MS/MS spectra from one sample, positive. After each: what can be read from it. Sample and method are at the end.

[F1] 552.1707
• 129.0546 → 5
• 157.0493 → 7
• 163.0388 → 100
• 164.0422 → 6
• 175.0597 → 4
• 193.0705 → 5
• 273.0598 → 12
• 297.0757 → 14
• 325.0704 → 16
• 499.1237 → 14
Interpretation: C25H30NO13+; most likely C25H26O13 as [M+NH4]+. No structure assigned. (p = 0.96). Observed at 2.4 min.
Peaks: 129.0546 C6H9O3+ | 157.0493 C7H9O4+ | 163.0388 C9H7O3+ | 175.0597 C7H11O5+ | 193.0705 C7H13O6+ | 273.0598 C11H13O8+ | 297.0757 C17H13O5+ | 325.0704 C18H13O6+ | 499.1237 C25H23O11+ (2 H2O + NH3 lost)

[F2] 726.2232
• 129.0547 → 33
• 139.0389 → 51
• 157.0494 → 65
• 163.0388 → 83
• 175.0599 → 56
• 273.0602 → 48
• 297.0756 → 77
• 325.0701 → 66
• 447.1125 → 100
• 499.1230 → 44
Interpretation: C32H40NO18+; most likely C32H36O18 as [M+NH4]+. No structure assigned. (p = 0.94). Observed at 2.4 min.
Ranked candidates for C32H36O18 [M+NH4]+: 0.17 O=C(OC1CC(O)(C(=O)O)CC(O)C1O)C1C(C(=O)OC2CC(O)(C(=O)O)CC(O)C2O)C(c2ccc(O)c(O)c2)C1c1ccc(O)c(O)c1 | 0.83 not listed
Peaks: 129.0547 C6H9O3+ | 139.0389 C7H7O3+ | 157.0494 C7H9O4+ | 163.0388 C9H7O3+ | 175.0599 C7H11O5+ | 273.0602 C11H13O8+ | 297.0756 C17H13O5+ | 325.0701 C18H13O6+ | 447.1125 C18H23O13+ | 499.1230 C25H23O11+

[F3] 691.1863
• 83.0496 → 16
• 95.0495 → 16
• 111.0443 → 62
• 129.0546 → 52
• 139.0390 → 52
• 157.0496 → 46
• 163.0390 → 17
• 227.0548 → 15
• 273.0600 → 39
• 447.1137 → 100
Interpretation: Ion formula probably C32H35O17+. (p = 0.64). Observed at 2.4 min.
Peaks: 83.0496 C5H7O+ | 95.0495 C6H7O+ | 111.0443 C6H7O2+ | 129.0546 C6H9O3+ | 139.0390 C7H7O3+ | 157.0496 C7H9O4+ | 163.0390 C9H7O3+ | 227.0548 C10H11O6+ | 273.0600 C11H13O8+ | 447.1137 C18H23O13+

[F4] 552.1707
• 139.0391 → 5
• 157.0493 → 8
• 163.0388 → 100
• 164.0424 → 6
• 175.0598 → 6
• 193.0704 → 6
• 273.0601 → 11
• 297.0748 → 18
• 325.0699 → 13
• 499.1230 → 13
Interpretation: C25H30NO13+; most likely C25H26O13 as [M+NH4]+. No structure assigned. (p = 0.97). Observed at 2.4 min.
Peaks: 139.0391 C7H7O3+ | 157.0493 C7H9O4+ | 163.0388 C9H7O3+ | 175.0598 C7H11O5+ | 193.0704 C7H13O6+ | 273.0601 C11H13O8+ | 297.0748 C17H13O5+ | 325.0699 C18H13O6+ | 499.1230 C25H23O11+ (2 H2O + NH3 lost)

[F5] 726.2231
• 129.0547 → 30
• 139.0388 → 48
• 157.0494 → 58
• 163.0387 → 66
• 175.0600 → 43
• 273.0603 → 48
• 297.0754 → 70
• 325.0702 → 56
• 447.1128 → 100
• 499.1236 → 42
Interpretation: C32H40NO18+; most likely C32H36O18 as [M+NH4]+. No structure assigned. (p = 0.94). Observed at 2.4 min.
Ranked candidates for C32H36O18 [M+NH4]+: 0.17 O=C(OC1CC(O)(C(=O)O)CC(O)C1O)C1C(C(=O)OC2CC(O)(C(=O)O)CC(O)C2O)C(c2ccc(O)c(O)c2)C1c1ccc(O)c(O)c1 | 0.83 not listed
Peaks: 129.0547 C6H9O3+ | 139.0388 C7H7O3+ | 157.0494 C7H9O4+ | 163.0387 C9H7O3+ | 175.0600 C7H11O5+ | 273.0603 C11H13O8+ | 297.0754 C17H13O5+ | 325.0702 C18H13O6+ | 447.1128 C18H23O13+ | 499.1236 C25H23O11+

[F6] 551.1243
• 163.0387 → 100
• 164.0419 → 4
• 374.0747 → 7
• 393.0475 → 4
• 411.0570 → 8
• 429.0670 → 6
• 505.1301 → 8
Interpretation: Unassigned. Observed at 2.4 min.

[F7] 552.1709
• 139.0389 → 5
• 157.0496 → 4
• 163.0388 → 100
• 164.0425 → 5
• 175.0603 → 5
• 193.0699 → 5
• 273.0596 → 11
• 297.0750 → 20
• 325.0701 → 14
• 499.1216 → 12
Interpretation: C25H30NO13+; most likely C25H26O13 as [M+NH4]+. No structure assigned. (p = 0.97). Observed at 2.4 min.
Peaks: 139.0389 C7H7O3+ | 157.0496 C7H9O4+ | 163.0388 C9H7O3+ | 175.0603 C7H11O5+ | 273.0596 C11H13O8+ | 297.0750 C17H13O5+ | 325.0701 C18H13O6+

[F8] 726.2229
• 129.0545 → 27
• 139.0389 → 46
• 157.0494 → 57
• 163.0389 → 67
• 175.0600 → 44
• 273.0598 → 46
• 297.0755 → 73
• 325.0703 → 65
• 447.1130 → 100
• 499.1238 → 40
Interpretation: C32H40NO18+; most likely C32H36O18 as [M+NH4]+. No structure assigned. (p = 0.94). Observed at 2.4 min.
Ranked candidates for C32H36O18 [M+NH4]+: 0.17 O=C(OC1CC(O)(C(=O)O)CC(O)C1O)C1C(C(=O)OC2CC(O)(C(=O)O)CC(O)C2O)C(c2ccc(O)c(O)c2)C1c1ccc(O)c(O)c1 | 0.83 not listed
Peaks: 129.0545 C6H9O3+ | 139.0389 C7H7O3+ | 157.0494 C7H9O4+ | 163.0389 C9H7O3+ | 175.0600 C7H11O5+ | 273.0598 C11H13O8+ | 297.0755 C17H13O5+ | 325.0703 C18H13O6+ | 447.1130 C18H23O13+ | 499.1238 C25H23O11+

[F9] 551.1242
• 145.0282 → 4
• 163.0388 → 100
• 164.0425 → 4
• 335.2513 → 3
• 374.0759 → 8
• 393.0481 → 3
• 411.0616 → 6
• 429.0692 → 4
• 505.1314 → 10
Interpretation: Not annotated. Observed at 2.4 min.

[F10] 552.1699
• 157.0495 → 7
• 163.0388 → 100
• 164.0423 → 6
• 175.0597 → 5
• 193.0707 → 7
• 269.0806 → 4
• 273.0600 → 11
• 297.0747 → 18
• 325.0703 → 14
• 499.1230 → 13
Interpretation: C25H30NO13+; most likely C25H26O13 as [M+NH4]+. No structure assigned. (p = 0.97). Observed at 2.4 min.
Peaks: 157.0495 C7H9O4+ | 163.0388 C9H7O3+ | 175.0597 C7H11O5+ | 193.0707 C7H13O6+ | 269.0806 C16H13O4+ | 273.0600 C11H13O8+ | 297.0747 C17H13O5+ | 325.0703 C18H13O6+ | 499.1230 C25H23O11+ (2 H2O + NH3 lost)

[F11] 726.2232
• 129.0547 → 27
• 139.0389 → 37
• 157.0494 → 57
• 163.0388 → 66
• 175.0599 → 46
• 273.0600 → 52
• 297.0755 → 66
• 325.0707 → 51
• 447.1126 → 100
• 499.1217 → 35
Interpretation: C32H40NO18+; most likely C32H36O18 as [M+NH4]+. No structure assigned. (p = 0.94). Observed at 2.4 min.
Ranked candidates for C32H36O18 [M+NH4]+: 0.17 O=C(OC1CC(O)(C(=O)O)CC(O)C1O)C1C(C(=O)OC2CC(O)(C(=O)O)CC(O)C2O)C(c2ccc(O)c(O)c2)C1c1ccc(O)c(O)c1 | 0.83 not listed
Peaks: 129.0547 C6H9O3+ | 139.0389 C7H7O3+ | 157.0494 C7H9O4+ | 163.0388 C9H7O3+ | 175.0599 C7H11O5+ | 273.0600 C11H13O8+ | 297.0755 C17H13O5+ | 325.0707 C18H13O6+ | 447.1126 C18H23O13+

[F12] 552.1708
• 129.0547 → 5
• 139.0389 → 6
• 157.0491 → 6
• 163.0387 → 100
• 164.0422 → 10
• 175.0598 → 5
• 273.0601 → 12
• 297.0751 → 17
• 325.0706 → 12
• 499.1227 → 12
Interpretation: C25H30NO13+; most likely C25H26O13 as [M+NH4]+. No structure assigned. (p = 0.97). Observed at 2.4 min.
Peaks: 129.0547 C6H9O3+ | 139.0389 C7H7O3+ | 157.0491 C7H9O4+ | 163.0387 C9H7O3+ | 175.0598 C7H11O5+ | 273.0601 C11H13O8+ | 297.0751 C17H13O5+ | 325.0706 C18H13O6+ | 499.1227 C25H23O11+ (2 H2O + NH3 lost)

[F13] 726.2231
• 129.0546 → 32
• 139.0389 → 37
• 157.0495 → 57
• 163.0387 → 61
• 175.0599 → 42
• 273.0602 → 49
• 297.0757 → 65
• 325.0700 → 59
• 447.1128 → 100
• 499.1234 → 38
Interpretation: C32H40NO18+; most likely C32H36O18 as [M+NH4]+. No structure assigned. (p = 0.94). Observed at 2.4 min.
Ranked candidates for C32H36O18 [M+NH4]+: 0.17 O=C(OC1CC(O)(C(=O)O)CC(O)C1O)C1C(C(=O)OC2CC(O)(C(=O)O)CC(O)C2O)C(c2ccc(O)c(O)c2)C1c1ccc(O)c(O)c1 | 0.83 not listed
Peaks: 129.0546 C6H9O3+ | 139.0389 C7H7O3+ | 157.0495 C7H9O4+ | 163.0387 C9H7O3+ | 175.0599 C7H11O5+ | 273.0602 C11H13O8+ | 297.0757 C17H13O5+ | 325.0700 C18H13O6+ | 447.1128 C18H23O13+ | 499.1234 C25H23O11+

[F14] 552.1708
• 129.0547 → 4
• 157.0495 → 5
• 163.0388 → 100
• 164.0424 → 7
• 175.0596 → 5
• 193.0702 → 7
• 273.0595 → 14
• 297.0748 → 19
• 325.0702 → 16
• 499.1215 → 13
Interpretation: C25H30NO13+; most likely C25H26O13 as [M+NH4]+. No structure assigned. (p = 0.97). Observed at 2.5 min.
Peaks: 129.0547 C6H9O3+ | 157.0495 C7H9O4+ | 163.0388 C9H7O3+ | 175.0596 C7H11O5+ | 193.0702 C7H13O6+ | 297.0748 C17H13O5+ | 325.0702 C18H13O6+

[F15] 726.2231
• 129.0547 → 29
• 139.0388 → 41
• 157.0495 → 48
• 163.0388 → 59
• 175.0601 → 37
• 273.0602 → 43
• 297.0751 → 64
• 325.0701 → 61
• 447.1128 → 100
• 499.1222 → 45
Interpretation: C32H40NO18+; most likely C32H36O18 as [M+NH4]+. No structure assigned. (p = 0.94). Observed at 2.5 min.
Ranked candidates for C32H36O18 [M+NH4]+: 0.17 O=C(OC1CC(O)(C(=O)O)CC(O)C1O)C1C(C(=O)OC2CC(O)(C(=O)O)CC(O)C2O)C(c2ccc(O)c(O)c2)C1c1ccc(O)c(O)c1 | 0.83 not listed
Peaks: 129.0547 C6H9O3+ | 139.0388 C7H7O3+ | 157.0495 C7H9O4+ | 163.0388 C9H7O3+ | 175.0601 C7H11O5+ | 273.0602 C11H13O8+ | 297.0751 C17H13O5+ | 325.0701 C18H13O6+ | 447.1128 C18H23O13+ | 499.1222 C25H23O11+

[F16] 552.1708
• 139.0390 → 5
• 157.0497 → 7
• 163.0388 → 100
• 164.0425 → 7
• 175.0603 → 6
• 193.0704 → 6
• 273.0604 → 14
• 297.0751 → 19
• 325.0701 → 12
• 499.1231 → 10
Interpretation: C25H30NO13+; most likely C25H26O13 as [M+NH4]+. No structure assigned. (p = 0.97). Observed at 2.5 min.
Peaks: 139.0390 C7H7O3+ | 157.0497 C7H9O4+ | 163.0388 C9H7O3+ | 175.0603 C7H11O5+ | 193.0704 C7H13O6+ | 273.0604 C11H13O8+ | 297.0751 C17H13O5+ | 325.0701 C18H13O6+ | 499.1231 C25H23O11+ (2 H2O + NH3 lost)

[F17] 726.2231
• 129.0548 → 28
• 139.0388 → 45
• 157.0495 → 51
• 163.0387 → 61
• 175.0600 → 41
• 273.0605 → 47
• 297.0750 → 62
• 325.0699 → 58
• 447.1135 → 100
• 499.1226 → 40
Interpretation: C32H40NO18+; most likely C32H36O18 as [M+NH4]+. No structure assigned. (p = 0.94). Observed at 2.5 min.
Ranked candidates for C32H36O18 [M+NH4]+: 0.17 O=C(OC1CC(O)(C(=O)O)CC(O)C1O)C1C(C(=O)OC2CC(O)(C(=O)O)CC(O)C2O)C(c2ccc(O)c(O)c2)C1c1ccc(O)c(O)c1 | 0.83 not listed
Peaks: 129.0548 C6H9O3+ | 139.0388 C7H7O3+ | 157.0495 C7H9O4+ | 163.0387 C9H7O3+ | 175.0600 C7H11O5+ | 273.0605 C11H13O8+ | 297.0750 C17H13O5+ | 325.0699 C18H13O6+ | 447.1135 C18H23O13+ | 499.1226 C25H23O11+

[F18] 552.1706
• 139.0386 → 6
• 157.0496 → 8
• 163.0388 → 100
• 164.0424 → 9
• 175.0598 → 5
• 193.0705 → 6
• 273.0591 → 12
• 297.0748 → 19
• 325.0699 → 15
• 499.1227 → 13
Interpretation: C25H30NO13+; most likely C25H26O13 as [M+NH4]+. No structure assigned. (p = 0.97). Observed at 2.5 min.
Peaks: 139.0386 C7H7O3+ | 157.0496 C7H9O4+ | 163.0388 C9H7O3+ | 175.0598 C7H11O5+ | 193.0705 C7H13O6+ | 297.0748 C17H13O5+ | 325.0699 C18H13O6+ | 499.1227 C25H23O11+ (2 H2O + NH3 lost)

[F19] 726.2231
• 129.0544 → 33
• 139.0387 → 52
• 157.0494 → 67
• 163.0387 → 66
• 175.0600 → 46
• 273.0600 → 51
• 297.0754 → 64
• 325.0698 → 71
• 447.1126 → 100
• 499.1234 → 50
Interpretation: C32H40NO18+; most likely C32H36O18 as [M+NH4]+. No structure assigned. (p = 0.94). Observed at 2.5 min.
Ranked candidates for C32H36O18 [M+NH4]+: 0.17 O=C(OC1CC(O)(C(=O)O)CC(O)C1O)C1C(C(=O)OC2CC(O)(C(=O)O)CC(O)C2O)C(c2ccc(O)c(O)c2)C1c1ccc(O)c(O)c1 | 0.83 not listed
Peaks: 129.0544 C6H9O3+ | 139.0387 C7H7O3+ | 157.0494 C7H9O4+ | 163.0387 C9H7O3+ | 175.0600 C7H11O5+ | 273.0600 C11H13O8+ | 297.0754 C17H13O5+ | 325.0698 C18H13O6+ | 447.1126 C18H23O13+ | 499.1234 C25H23O11+

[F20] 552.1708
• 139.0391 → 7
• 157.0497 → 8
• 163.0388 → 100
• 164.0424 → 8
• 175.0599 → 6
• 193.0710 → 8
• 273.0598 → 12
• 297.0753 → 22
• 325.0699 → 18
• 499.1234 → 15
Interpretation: C25H30NO13+; most likely C25H26O13 as [M+NH4]+. No structure assigned. (p = 0.96). Observed at 2.5 min.
Peaks: 139.0391 C7H7O3+ | 157.0497 C7H9O4+ | 163.0388 C9H7O3+ | 175.0599 C7H11O5+ | 193.0710 C7H13O6+ | 273.0598 C11H13O8+ | 297.0753 C17H13O5+ | 325.0699 C18H13O6+ | 499.1234 C25H23O11+ (2 H2O + NH3 lost)

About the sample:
Organism: Vaccinium angustifolium
Acquired on: Orbitrap Fusion
Study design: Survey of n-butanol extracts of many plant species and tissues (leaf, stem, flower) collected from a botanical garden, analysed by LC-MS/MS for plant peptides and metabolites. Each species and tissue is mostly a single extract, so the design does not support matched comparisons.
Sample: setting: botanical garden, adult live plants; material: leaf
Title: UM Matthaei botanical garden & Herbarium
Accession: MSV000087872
